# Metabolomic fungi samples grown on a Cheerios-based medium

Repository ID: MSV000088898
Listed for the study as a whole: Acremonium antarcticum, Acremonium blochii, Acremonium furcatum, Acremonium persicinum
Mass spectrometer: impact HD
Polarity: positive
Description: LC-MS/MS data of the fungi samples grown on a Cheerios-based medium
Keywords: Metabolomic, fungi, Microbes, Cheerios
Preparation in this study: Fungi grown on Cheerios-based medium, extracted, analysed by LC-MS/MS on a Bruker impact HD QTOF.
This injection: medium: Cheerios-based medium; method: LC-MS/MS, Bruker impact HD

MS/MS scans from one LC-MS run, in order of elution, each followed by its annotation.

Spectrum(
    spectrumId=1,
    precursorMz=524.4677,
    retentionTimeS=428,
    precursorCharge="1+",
    data=[(250.254,14,"C17H32N+"),(262.254,100,"C18H32N+"),(263.257,20),(280.264,15,"C18H34NO+")]
)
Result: C32H62NO4+ fits the precursor and fragments; [M+H]+ of C32H61NO4. Structure not assigned.

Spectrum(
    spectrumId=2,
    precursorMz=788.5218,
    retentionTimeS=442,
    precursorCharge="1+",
    data=[(91.055,7,"C7H7+"),(95.087,7,"C7H11+"),(105.069,4,"C8H9+"),(119.085,10,"C9H11+"),(123.041,5),(131.085,5,"C10H11+"),(133.101,8,"C10H13+"),(147.117,6,"C11H15+"),(171.117,5,"C13H15+"),(175.149,5,"C13H19+"),(181.086,4,"C10H13O3+"),(203.179,25,"C15H23+"),(237.111,5,"C13H17O4+"),(269.225,7,"C20H29+"),(330.277,11,"C22H36NO+"),(361.274,47,"C23H37O3+"),(362.280,13),(647.503,100,"C43H67O4+ (C2H8NO4P lost)"),(648.504,53),(649.509,10)]
)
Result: Level 3: PE 40:8 | C45H74NO8P | [M+H]+. Sum composition; the individual chains are not resolved.

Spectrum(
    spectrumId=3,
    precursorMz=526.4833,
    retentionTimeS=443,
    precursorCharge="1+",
    data=[(252.269,27,"C17H34N+"),(253.272,5),(264.269,100,"C18H34N+"),(265.273,21),(282.280,14,"C18H36NO+")]
)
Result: Composition C32H64NO4+; not identified further.

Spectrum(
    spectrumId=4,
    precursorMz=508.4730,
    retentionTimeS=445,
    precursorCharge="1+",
    data=[(121.103,5),(123.044,10),(137.056,4),(163.075,6,"C10H11O2+"),(209.080,9),(221.115,5),(223.096,4),(237.110,7),(252.269,27,"C17H34N+"),(253.273,5),(262.253,17,"C18H32N+"),(263.165,6),(263.260,5),(264.270,100,"C18H34N+"),(265.106,5),(265.273,20),(267.122,6),(277.144,6),(279.122,5),(280.264,5,"C18H34NO+"),(282.278,12,"C18H36NO+"),(295.153,7)]
)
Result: [M+H]+ of Cer 18:1;O2/14:1, C32H61NO3 (rule-based lipid annotation). Double-bond positions are not determined.

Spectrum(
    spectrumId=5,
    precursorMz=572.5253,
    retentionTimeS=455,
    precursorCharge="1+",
    data=[(123.042,9),(137.057,5),(181.083,5),(195.099,4),(252.269,12,"C17H34N+"),(255.120,5),(264.270,55,"C18H34N+"),(265.256,20),(270.282,9),(272.260,9,"C16H34NO2+"),(282.279,100,"C18H36NO+"),(283.283,26),(300.290,38,"C18H38NO2+"),(301.292,7),(318.302,7,"C18H40NO3+"),(329.156,5),(518.492,5,"C34H64NO2+ (3 H2O lost)"),(536.504,16,"C34H66NO3+ (2 H2O lost)"),(537.507,6),(554.513,51,"C34H68NO4+ (H2O lost)"),(555.519,20),(556.523,5)]
)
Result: Ion C34H70NO5+, likely [M+H]+ of C34H69NO5; structure open.

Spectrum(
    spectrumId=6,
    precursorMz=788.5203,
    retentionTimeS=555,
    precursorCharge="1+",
    data=[(95.085,6,"C7H11+"),(105.070,6,"C8H9+"),(119.086,11,"C9H11+"),(133.101,7,"C10H13+"),(137.056,7),(164.009,19,"C4H7NO4P+"),(184.073,15,"C5H15NO4P+"),(203.180,23,"C15H23+"),(269.228,7,"C20H29+"),(330.279,6,"C22H36NO+"),(361.275,50),(362.277,10),(623.500,8),(645.486,27),(646.493,11,"C39H69NO4P+ (C6H6O4 lost)"),(647.503,100,"C43H67O4+ (C2H8NO4P lost)"),(648.507,43),(649.512,21),(650.525,9),(743.463,12,"C43H68O8P+ (C2H7N lost)"),(744.464,7,"C42H67NO8P+ (C3H8 lost)"),(786.501,15)]
)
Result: Composition C45H75NO8P+; not identified further. Class: Glycerophospholipids.

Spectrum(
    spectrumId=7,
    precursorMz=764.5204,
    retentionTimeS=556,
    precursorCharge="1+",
    data=[(81.070,5,"C6H9+"),(123.117,6,"C9H15+"),(147.117,5,"C11H15+"),(181.081,4),(197.080,5,"C10H13O4+"),(203.180,10,"C15H23+"),(255.121,4,"C13H19O5+"),(263.241,4),(306.279,5,"C20H36NO+"),(330.280,7,"C22H36NO+"),(337.274,32,"C21H37O3+"),(338.278,5),(457.238,6),(621.484,9),(622.497,4,"C37H69NO4P+ (C6H6O4 lost)"),(623.502,100,"C41H67O4+ (C2H8NO4P lost)"),(624.509,50,"C37H71NO4P+ (C6H4O4 lost)"),(625.512,13)]
)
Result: [M+H]+ of PE 38:6, C43H74NO8P (rule-based lipid annotation).
